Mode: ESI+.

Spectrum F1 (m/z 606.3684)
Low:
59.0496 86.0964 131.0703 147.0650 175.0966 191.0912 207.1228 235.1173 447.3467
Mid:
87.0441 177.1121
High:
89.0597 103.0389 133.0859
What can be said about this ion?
C26H56NO14+; most likely C26H52O14 as [M+NH4]+. No structure assigned. (p = 0.99). RT = 3.0 min.
Chance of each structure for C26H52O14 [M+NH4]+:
  CCOC(=O)COCCOCCOCCOCCOCCOCCOCCOCCOCCOCCOCCO (in silico): 11%
  COC(=O)CCOCCOCCOCCOCCOCCOCCOCCOCCOCCOCCOCCO: 6%
  not listed: 83%
Assigned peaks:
  59.0496: C3H7O+
  87.0441: C4H7O2+
  89.0597: C4H9O2+
  103.0389: C4H7O3+
  131.0703: C6H11O3+
  147.0650: C6H11O4+
  175.0966: C8H15O4+
  177.1121: C8H17O4+
  191.0912: C8H15O5+
  235.1173: C10H19O6+

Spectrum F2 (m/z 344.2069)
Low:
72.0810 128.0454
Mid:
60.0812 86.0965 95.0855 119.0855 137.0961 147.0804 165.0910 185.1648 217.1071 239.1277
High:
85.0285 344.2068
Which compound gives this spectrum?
Lipid: CAR 10:2;O2 (C17H29NO6, [M+H]+). RT = 3.0 min.
Assigned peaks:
  60.0812: C3H10N+
  72.0810: C4H10N+
  85.0285: C4H5O2+
  86.0965: C5H12N+
  95.0855: C7H11+
  119.0855: C9H11+
  137.0961: C9H13O+
  147.0804: C10H11O+ loss of C7H19NO5
  165.0910: C10H13O2+ loss of C7H17NO4
  217.1071: C10H17O5+ loss of C7H13NO
  239.1277: C13H19O4+ loss of C4H11NO2
  344.2068: C17H30NO6+ precursor

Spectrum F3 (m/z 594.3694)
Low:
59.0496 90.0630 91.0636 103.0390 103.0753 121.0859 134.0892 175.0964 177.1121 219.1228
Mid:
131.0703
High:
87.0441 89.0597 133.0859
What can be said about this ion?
C25H56NO14+; most likely C25H52O14 as [M+NH4]+. No structure assigned. (p = 0.81). RT = 3.0 min.
Assigned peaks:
  59.0496: C3H7O+
  87.0441: C4H7O2+
  89.0597: C4H9O2+
  103.0753: C5H11O2+
  131.0703: C6H11O3+
  175.0964: C8H15O4+
  177.1121: C8H17O4+

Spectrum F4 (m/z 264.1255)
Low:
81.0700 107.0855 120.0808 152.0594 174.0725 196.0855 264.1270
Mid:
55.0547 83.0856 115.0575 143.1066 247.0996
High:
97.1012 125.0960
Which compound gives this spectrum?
Composition C11H22NO4S+; not identified further. (p = 1.00). RT = 3.0 min.
Assigned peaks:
  55.0547: C4H7+
  81.0700: C6H9+ loss of C5H13NO4S
  83.0856: C6H11+ loss of C5H11NO4S
  97.1012: C7H13+ loss of C4H9NO4S
  107.0855: C8H11+ loss of C3H11NO4S
  115.0575: C6H11S+ loss of C5H11NO4
  120.0808: C8H10N+ loss of C3H12O4S
  125.0960: C8H13O+ loss of C3H9NO3S
  143.1066: C8H15O2+ loss of C3H7NO2S
  247.0996: C11H19O4S+ loss of NH3
  264.1270: C11H22NO4S+ precursor

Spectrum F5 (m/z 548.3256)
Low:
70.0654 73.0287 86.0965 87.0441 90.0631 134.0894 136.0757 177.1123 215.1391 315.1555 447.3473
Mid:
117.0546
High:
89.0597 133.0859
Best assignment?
C23H50NO13+; most likely C23H46O13 as [M+NH4]+. No structure assigned. Likely class: Carboxylic acids and derivatives. (p = 0.94). RT = 3.0 min.
Chance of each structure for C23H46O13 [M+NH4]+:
  O=C(O)CCOCCOCCOCCOCCOCCOCCOCCOCCOCCOCCO: 20%
  COC(=O)COCCOCCOCCOCCOCCOCCOCCOCCOCCOCCO: 12%
  O=COCCOCCOCCOCCOCCOCCOCCOCCOCCOCCOCCO (in silico): 11%
  not listed: 57%
Assigned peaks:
  73.0287: C3H5O2+
  87.0441: C4H7O2+
  89.0597: C4H9O2+
  117.0546: C5H9O3+
  177.1123: C8H17O4+

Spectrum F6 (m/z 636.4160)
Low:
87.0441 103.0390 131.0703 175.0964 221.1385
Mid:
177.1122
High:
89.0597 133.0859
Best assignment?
C28H62NO14+; most likely C28H58O14 as [M+NH4]+. No structure assigned. Likely class: Organooxygen compounds. (p = 0.94). RT = 3.1 min.
Chance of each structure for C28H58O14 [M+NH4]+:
  CCOCCOCCOCCOCCOCCOCCOCCOCCOCCOCCOCCOCCOCCO: 19%
  OCCOCCOCCOCCOCCOCCOCCCCOCCOCCOCCOCCOCCOCCO (in silico): 13%
  not listed: 68%
Assigned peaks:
  87.0441: C4H7O2+
  89.0597: C4H9O2+
  103.0390: C4H7O3+
  131.0703: C6H11O3+
  177.1122: C8H17O4+

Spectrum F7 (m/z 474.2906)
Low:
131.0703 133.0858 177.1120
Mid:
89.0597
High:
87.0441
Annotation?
C20H44NO11+; most likely C20H40O11 as [M+NH4]+. No structure assigned. Likely class: Organooxygen compounds. (p = 1.00). RT = 3.1 min.
Chance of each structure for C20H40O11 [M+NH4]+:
  CC(=O)OCCOCCOCCOCCOCCOCCOCCOCCOCCO (in silico): 23%
  not listed: 77%
Assigned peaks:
  87.0441: C4H7O2+
  89.0597: C4H9O2+

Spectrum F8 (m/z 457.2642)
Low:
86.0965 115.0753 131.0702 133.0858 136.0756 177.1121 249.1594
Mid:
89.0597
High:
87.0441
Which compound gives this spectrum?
Composition C20H41O11+; not identified further. Likely class: Organooxygen compounds. (p = 0.96). RT = 3.1 min.
Assigned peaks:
  87.0441: C4H7O2+
  89.0597: C4H9O2+

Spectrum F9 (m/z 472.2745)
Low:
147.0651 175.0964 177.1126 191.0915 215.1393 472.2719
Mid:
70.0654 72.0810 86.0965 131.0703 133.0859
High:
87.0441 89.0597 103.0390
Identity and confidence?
Best ion formula, uncertain: C20H42NO11+. (p = 0.76). RT = 3.1 min.
Assigned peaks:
  87.0441: C4H7O2+
  89.0597: C4H9O2+
  103.0390: C4H7O3+
  131.0703: C6H11O3+
  147.0651: C6H11O4+
  175.0964: C8H15O4+
  177.1126: C8H17O4+
  191.0915: C8H15O5+
  472.2719: C20H42NO11+ precursor

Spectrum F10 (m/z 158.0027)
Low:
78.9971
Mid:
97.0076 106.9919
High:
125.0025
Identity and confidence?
Unknown. RT = 3.2 min

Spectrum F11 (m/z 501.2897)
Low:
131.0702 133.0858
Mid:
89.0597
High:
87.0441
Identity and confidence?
Composition C22H45O12+; not identified further. (p = 0.95). RT = 3.2 min.
Assigned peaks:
  87.0441: C4H7O2+
  89.0597: C4H9O2+

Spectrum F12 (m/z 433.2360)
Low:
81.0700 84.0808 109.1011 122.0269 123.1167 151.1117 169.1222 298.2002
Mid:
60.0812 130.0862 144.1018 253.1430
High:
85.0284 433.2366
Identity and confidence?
C20H37N2O6S+; most likely C20H36N2O6S as [M+H]+. No structure assigned. (p = 0.93). RT = 3.2 min.
Chance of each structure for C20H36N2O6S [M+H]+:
  CCCCCC=CC(CC(=O)OC(CC(=O)[O-])C[N+](C)(C)C)SCC(N)C(=O)O (in silico): 14%
  CCCCCC=CC(CC(=O)OC(CCC(=O)[O-])[N+](C)(C)C)SCC(N)C(=O)O (in silico): 3%
  not listed: 83%
Assigned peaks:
  60.0812: C3H10N+
  81.0700: C6H9+
  84.0808: C5H10N+
  85.0284: C4H5O2+
  109.1011: C8H13+
  122.0269: C3H8NO2S+
  123.1167: C9H15+
  130.0862: C6H12NO2+
  144.1018: C7H14NO2+
  151.1117: C10H15O+
  169.1222: C10H17O2+
  253.1430: C14H21O4+ loss of C6H16N2O2S
  298.2002: C16H28NO4+ loss of C4H9NO2S
  433.2366: C20H37N2O6S+ precursor

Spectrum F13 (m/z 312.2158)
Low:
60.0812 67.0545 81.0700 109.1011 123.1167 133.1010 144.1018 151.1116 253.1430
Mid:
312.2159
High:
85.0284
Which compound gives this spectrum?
Lipid: CAR 10:2 (C17H29NO4, [M+H]+). Double-bond position and branching are not determined. RT = 3.2 min.
Assigned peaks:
  60.0812: C3H10N+
  85.0284: C4H5O2+
  109.1011: C8H13+
  253.1430: C14H21O4+ loss of C3H9N
  312.2159: C17H30NO4+ precursor

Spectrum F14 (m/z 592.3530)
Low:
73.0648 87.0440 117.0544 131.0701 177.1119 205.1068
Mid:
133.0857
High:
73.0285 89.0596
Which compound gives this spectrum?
C25H54NO14+; most likely C25H50O14 as [M+NH4]+. No structure assigned. (p = 0.98). RT = 3.2 min.
Chance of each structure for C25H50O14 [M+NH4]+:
  O=COCCOCCOCCOCCOCCOCCOCCOCCOCCOCCOCCOCCO (in silico): 19%
  COC(=O)COCCOCCOCCOCCOCCOCCOCCOCCOCCOCCOCCO: 5%
  O=C(O)CCOCCOCCOCCOCCOCCOCCOCCOCCOCCOCCOCCO: 4%
  not listed: 72%
Assigned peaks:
  73.0285: C3H5O2+
  87.0440: C4H7O2+
  89.0596: C4H9O2+
  177.1119: C8H17O4+
  205.1068: C9H17O5+

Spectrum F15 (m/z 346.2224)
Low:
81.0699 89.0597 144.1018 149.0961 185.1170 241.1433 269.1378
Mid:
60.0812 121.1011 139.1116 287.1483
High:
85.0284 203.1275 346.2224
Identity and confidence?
Lipid: CAR 10:1;O2 (C17H31NO6, [M+H]+). Only the carbons, unsaturation and extra oxygens of the chain are known. RT = 3.2 min.
Assigned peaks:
  60.0812: C3H10N+
  81.0699: C6H9+
  85.0284: C4H5O2+
  89.0597: C4H9O2+
  121.1011: C9H13+
  139.1116: C9H15O+
  144.1018: C7H14NO2+
  185.1170: C10H17O3+ loss of C7H15NO3
  203.1275: C10H19O4+ loss of C7H13NO2
  241.1433: C13H21O4+ loss of C4H11NO2
  269.1378: C14H21O5+ loss of C3H11NO
  287.1483: C14H23O6+ loss of C3H9N
  346.2224: C17H32NO6+ precursor

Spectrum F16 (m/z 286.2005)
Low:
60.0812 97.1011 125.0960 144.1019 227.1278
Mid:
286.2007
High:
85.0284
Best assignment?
Composition C15H28NO4+; not identified further. (p = 1.00). RT = 3.5 min.
Assigned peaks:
  60.0812: C3H10N+
  85.0284: C4H5O2+
  97.1011: C7H13+ loss of C8H15NO4
  227.1278: C12H19O4+ loss of C3H9N
  286.2007: C15H28NO4+ precursor

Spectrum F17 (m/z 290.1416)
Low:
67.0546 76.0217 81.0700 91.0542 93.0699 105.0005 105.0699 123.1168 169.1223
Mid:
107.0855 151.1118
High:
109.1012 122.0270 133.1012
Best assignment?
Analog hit: 3-hydroxydecanoyl cysteine | CCCCCCCC(O)CC(=O)NC(CS)C(=O)O | [M+H]+ | delta -2.0157 | -H2. Likely C13H23NO4S, observed as [M+H]+. Treat the relationship as a lead only. RT = 3.6 min.
Assigned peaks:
  67.0546: C5H7+
  76.0217: C2H6NS+
  81.0700: C6H9+
  91.0542: C7H7+ loss of C6H17NO4S
  93.0699: C7H9+ loss of C6H15NO4S
  105.0005: C3H5O2S+ loss of C10H19NO2
  105.0699: C8H9+ loss of C5H15NO4S
  107.0855: C8H11+ loss of C5H13NO4S
  109.1012: C8H13+ loss of C5H11NO4S
  122.0270: C3H8NO2S+ loss of C10H16O2
  123.1168: C9H15+ loss of C4H9NO4S
  151.1118: C10H15O+ loss of C3H9NO3S

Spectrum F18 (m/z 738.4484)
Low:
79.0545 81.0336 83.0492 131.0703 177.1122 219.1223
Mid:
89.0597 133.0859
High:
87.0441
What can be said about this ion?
C32H68NO17+; most likely C32H64O17 as [M+NH4]+. No structure assigned. (p = 0.95). RT = 3.6 min.
Chance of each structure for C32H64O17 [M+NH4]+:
  CC(=O)OCCOCCOCCOCCOCCOCCOCCOCCOCCOCCOCCOCCOCCOCCOCCO: 44%
  not listed: 56%
Assigned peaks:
  87.0441: C4H7O2+
  89.0597: C4H9O2+
  131.0703: C6H11O3+

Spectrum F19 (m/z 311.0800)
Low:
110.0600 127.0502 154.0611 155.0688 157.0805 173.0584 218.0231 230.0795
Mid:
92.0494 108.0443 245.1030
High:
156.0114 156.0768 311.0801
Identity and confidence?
C12H14N4O4S, seen as [M+H]+. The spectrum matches Sulfadimethoxine, COc1cc(NS(=O)(=O)c2ccc(N)cc2)nc(OC)n1 (MSI level 2). Ambiguous: Sulfadoxine (COc1ncnc(NS(=O)(=O)c2ccc(N)cc2)c1OC) fits too. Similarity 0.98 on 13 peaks. RT = 3.6 min.
Assigned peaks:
  92.0494: C6H6N+
  108.0443: C6H6NO+
  110.0600: C6H8NO+
  127.0502: C5H7N2O2+ loss of C7H8N2O2S
  154.0611: C6H8N3O2+ loss of C6H7NO2S
  156.0114: C6H6NO2S+ loss of C6H9N3O2
  156.0768: C6H10N3O2+ loss of C6H5NO2S
  218.0231: C6H8N3O4S+ loss of C6H7N
  245.1030: C12H13N4O2+ loss of H2O2S
  311.0801: C12H15N4O4S+ precursor

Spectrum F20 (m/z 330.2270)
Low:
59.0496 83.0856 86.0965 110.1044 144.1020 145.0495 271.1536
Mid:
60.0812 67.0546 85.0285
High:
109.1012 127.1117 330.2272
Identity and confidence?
C17H32NO5+; most likely C17H31NO5 as [M+H]+. No structure assigned. (p = 0.90). RT = 3.6 min.
Assigned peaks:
  60.0812: C3H10N+
  67.0546: C5H7+
  85.0285: C4H5O2+
  109.1012: C8H13+
  127.1117: C8H15O+
  144.1020: C7H14NO2+ loss of C10H18O3
  145.0495: C6H9O4+ loss of C11H23NO
  271.1536: C14H23O5+ loss of C3H9N
  330.2272: C17H32NO5+ precursor

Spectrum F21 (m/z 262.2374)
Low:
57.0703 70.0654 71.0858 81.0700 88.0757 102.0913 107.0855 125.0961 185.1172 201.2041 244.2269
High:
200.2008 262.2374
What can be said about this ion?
Composition C14H32NO3+; not identified further. Likely class: Organonitrogen compounds. (p = 1.00). RT = 3.7 min.
Assigned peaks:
  70.0654: C4H8N+ loss of C10H24O3
  88.0757: C4H10NO+ loss of C10H22O2
  102.0913: C5H12NO+ loss of C9H20O2
  125.0961: C8H13O+ loss of C6H19NO2
  200.2008: C12H26NO+ loss of C2H6O2
  244.2269: C14H30NO2+ loss of H2O
  262.2374: C14H32NO3+ precursor

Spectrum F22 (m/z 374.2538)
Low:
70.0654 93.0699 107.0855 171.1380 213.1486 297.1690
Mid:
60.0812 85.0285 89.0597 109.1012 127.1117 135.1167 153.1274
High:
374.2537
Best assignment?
Fragments are those of a acylcarnitine. Mass fits CAR 12:1;O2, C19H35NO6, as [M+H]+. RT = 3.7 min.
Assigned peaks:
  60.0812: C3H10N+
  70.0654: C4H8N+
  85.0285: C4H5O2+
  89.0597: C4H9O2+
  93.0699: C7H9+
  107.0855: C8H11+
  109.1012: C8H13+
  127.1117: C8H15O+
  135.1167: C10H15+
  153.1274: C10H17O+
  171.1380: C10H19O2+
  213.1486: C12H21O3+ loss of C7H15NO3
  297.1690: C16H25O5+ loss of C3H11NO
  374.2537: C19H36NO6+ precursor

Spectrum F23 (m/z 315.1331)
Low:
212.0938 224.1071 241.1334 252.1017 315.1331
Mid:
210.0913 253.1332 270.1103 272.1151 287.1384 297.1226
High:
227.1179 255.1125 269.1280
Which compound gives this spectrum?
C17H19N2O4+; most likely C17H18N2O4 as [M+H]+. No structure assigned. Likely class: Tetrapyrroles and derivatives. (p = 0.96). RT = 3.7 min.
Chance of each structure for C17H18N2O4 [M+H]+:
  C=CC1=C(C)C(=O)NC1=Cc1[nH]c(C=O)c(CCC(=O)O)c1C: 18%
  C=CC1=C(C)C(=Cc2[nH]c(C=O)c(CCC(=O)O)c2C)NC1=O: 9%
  not listed: 73%
Assigned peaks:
  210.0913: C14H12NO+ loss of C3H7NO3
  224.1071: C15H14NO+ loss of C2H5NO3
  227.1179: C14H15N2O+ loss of C3H4O3
  241.1334: C15H17N2O+ loss of C2H2O3
  252.1017: C16H14NO2+ loss of CH5NO2
  253.1332: C16H17N2O+ loss of CH2O3
  255.1125: C15H15N2O2+ loss of C2H4O2
  269.1280: C16H17N2O2+ loss of CH2O2
  272.1151: C15H16N2O3+•
  287.1384: C16H19N2O3+ loss of CO
  297.1226: C17H17N2O3+ loss of H2O
  315.1331: C17H19N2O4+ precursor

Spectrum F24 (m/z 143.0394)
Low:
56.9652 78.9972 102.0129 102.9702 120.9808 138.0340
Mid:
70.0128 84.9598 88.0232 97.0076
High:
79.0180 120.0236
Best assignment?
No annotation. RT = 3.7 min

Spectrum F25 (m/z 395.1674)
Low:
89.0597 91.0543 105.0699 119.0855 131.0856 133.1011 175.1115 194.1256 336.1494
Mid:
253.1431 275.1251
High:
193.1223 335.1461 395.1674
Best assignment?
C18H28NaO8+; most likely C18H28O8 as [M+Na]+. No structure assigned. (p = 0.97). RT = 3.7 min.
Assigned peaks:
  89.0597: C4H9O2+
  91.0543: C7H7+
  105.0699: C8H9+
  119.0855: C9H11+
  131.0856: C10H11+
  175.1115: C12H15O+
  193.1223: C12H17O2+
  253.1431: C14H21O4+ loss of C4H7NaO4
  275.1251: C14H20NaO4+ loss of C4H8O4
  335.1461: C16H24NaO6+ loss of C2H4O2
  395.1674: C18H28NaO8+ precursor

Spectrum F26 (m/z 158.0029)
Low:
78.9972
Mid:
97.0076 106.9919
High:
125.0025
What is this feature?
Unknown. RT = 3.7 min

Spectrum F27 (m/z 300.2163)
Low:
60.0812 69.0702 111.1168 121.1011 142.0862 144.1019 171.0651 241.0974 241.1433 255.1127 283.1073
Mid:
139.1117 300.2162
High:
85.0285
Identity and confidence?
Lipid: CAR 9:1 (C16H29NO4, [M+H]+). RT = 3.9 min.
Assigned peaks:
  60.0812: C3H10N+
  69.0702: C5H9+
  85.0285: C4H5O2+
  111.1168: C8H15+ loss of C8H15NO4
  139.1117: C9H15O+ loss of C7H15NO3
  241.1433: C13H21O4+ loss of C3H9N
  300.2162: C16H30NO4+ precursor

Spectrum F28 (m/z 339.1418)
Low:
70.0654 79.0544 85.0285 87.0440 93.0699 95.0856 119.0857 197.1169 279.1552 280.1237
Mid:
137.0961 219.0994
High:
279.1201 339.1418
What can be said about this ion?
C15H24NaO7+; most likely C15H24O7 as [M+Na]+. No structure assigned. (p = 0.94). RT = 3.9 min.
Chance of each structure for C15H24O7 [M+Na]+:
  CC(=O)OCC(OC(C)=O)C1(C)CCC(C(C)OC(C)=O)O1: 9%
  CC(=O)OC(C)C1OC(OC(C)=O)C(OC(C)=O)C(C)C1C: 8%
  CC(=O)OCC1CC(C)C(OC(C)=O)C(OC(C)=O)C(C)O1: 7%
  CCC1OC(COC(C)=O)C(OC(C)=O)C(C)C1OC(C)=O: 4%
  not listed: 72%
Assigned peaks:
  79.0544: C6H7+
  85.0285: C4H5O2+
  87.0440: C4H7O2+
  93.0699: C7H9+
  95.0856: C7H11+
  119.0857: C9H11+
  137.0961: C9H13O+
  197.1169: C11H17O3+ loss of C4H7NaO4
  219.0994: C11H16NaO3+ loss of C4H8O4
  279.1201: C13H20NaO5+ loss of C2H4O2
  339.1418: C15H24NaO7+ precursor

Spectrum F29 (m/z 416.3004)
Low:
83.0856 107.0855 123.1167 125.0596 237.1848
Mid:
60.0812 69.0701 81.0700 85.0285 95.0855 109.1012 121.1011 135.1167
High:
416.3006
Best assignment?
acylcarnitine; CAR 15:1;O2; C22H41NO6; [M+H]+. RT = 3.9 min.
Assigned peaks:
  60.0812: C3H10N+
  69.0701: C5H9+
  81.0700: C6H9+
  83.0856: C6H11+
  85.0285: C4H5O2+
  95.0855: C7H11+
  107.0855: C8H11+
  109.1012: C8H13+
  121.1011: C9H13+
  123.1167: C9H15+
  125.0596: C7H9O2+
  135.1167: C10H15+
  237.1848: C15H25O2+ loss of C7H17NO4
  416.3006: C22H42NO6+ precursor

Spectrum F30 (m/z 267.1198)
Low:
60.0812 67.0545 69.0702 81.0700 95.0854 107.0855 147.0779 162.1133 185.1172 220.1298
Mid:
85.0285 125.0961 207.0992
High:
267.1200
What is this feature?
C12H20NaO5+; most likely C12H20O5 as [M+Na]+. No structure assigned. Another ion of the same compound would help confirm this. (p = 0.90). RT = 3.9 min.
Assigned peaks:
  67.0545: C5H7+
  69.0702: C5H9+ loss of C7H11NaO5
  81.0700: C6H9+ loss of C6H11NaO5
  85.0285: C4H5O2+ loss of C8H15NaO3
  95.0854: C7H11+ loss of C5H9NaO5
  107.0855: C8H11+ loss of C4H9NaO5
  125.0961: C8H13O+ loss of C4H7NaO4
  147.0779: C8H12NaO+ loss of C4H8O4
  185.1172: C10H17O3+ loss of C2H3NaO2
  207.0992: C10H16NaO3+ loss of C2H4O2
  267.1200: C12H20NaO5+ precursor

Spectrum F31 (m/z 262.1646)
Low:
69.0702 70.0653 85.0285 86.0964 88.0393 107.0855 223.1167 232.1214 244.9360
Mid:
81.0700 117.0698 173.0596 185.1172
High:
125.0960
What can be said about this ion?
C12H24NO5+; most likely C12H20O5 as [M+NH4]+. No structure assigned. (p = 0.98). RT = 3.9 min.
Chance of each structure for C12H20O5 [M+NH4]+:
  CC(=O)OC1OC(C)C(OC(C)=O)C(C)C1C: 8%
  [(4S,5R)-2-acetyloxy-4,5,6-trimethyloxan-3-yl] acetate, CC(=O)OC1OC(C)C(C)C(C)C1OC(C)=O: 5%
  [(3R,5R,6S)-5-acetyloxy-2,4,6-trimethyloxan-3-yl] acetate, CC(=O)OC1C(C)OC(C)C(OC(C)=O)C1C: 4%
  not listed: 83%
Assigned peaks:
  69.0702: C5H9+ loss of C7H15NO5
  81.0700: C6H9+ loss of C6H15NO5
  85.0285: C4H5O2+ loss of C8H19NO3
  107.0855: C8H11+ loss of C4H13NO5
  117.0698: C9H9+ loss of C3H15NO5
  125.0960: C8H13O+ loss of C4H11NO4
  185.1172: C10H17O3+ loss of C2H7NO2

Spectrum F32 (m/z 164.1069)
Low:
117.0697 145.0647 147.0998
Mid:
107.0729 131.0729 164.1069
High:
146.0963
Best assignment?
C10H14NO+; most likely C10H13NO as [M+H]+. No structure assigned. (p = 0.99). RT = 3.9 min.
Assigned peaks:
  107.0729: C7H9N+•
  131.0729: C9H9N+•
  146.0963: C10H12N+ loss of H2O
  164.1069: C10H14NO+ precursor

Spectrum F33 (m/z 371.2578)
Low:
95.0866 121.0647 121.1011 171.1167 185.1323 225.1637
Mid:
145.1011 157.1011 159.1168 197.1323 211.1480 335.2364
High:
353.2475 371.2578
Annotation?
Composition C24H35O3+; not identified further. Likely class: Steroids and steroid derivatives. (p = 1.00). RT = 4.0 min.
Assigned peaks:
  121.0647: C8H9O+
  121.1011: C9H13+
  145.1011: C11H13+
  157.1011: C12H13+
  159.1168: C12H15+
  171.1167: C13H15+
  185.1323: C14H17+ loss of C10H18O3
  197.1323: C15H17+ loss of C9H18O3
  211.1480: C16H19+ loss of C8H16O3
  225.1637: C17H21+ loss of C7H14O3
  335.2364: C24H31O+ loss of 2 H2O
  353.2475: C24H33O2+ loss of H2O
  371.2578: C24H35O3+ precursor

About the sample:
Organism or sample type: Homo sapiens
Acquired on: Q Exactive
Study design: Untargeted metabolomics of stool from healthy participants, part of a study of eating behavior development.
Run details: method: C18 RP-UHPLC, Q Exactive, positive mode; material: stool; extract: ethanol-water (9:1); clinical group: healthy
Title: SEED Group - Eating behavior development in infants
Tags: Metabolomics
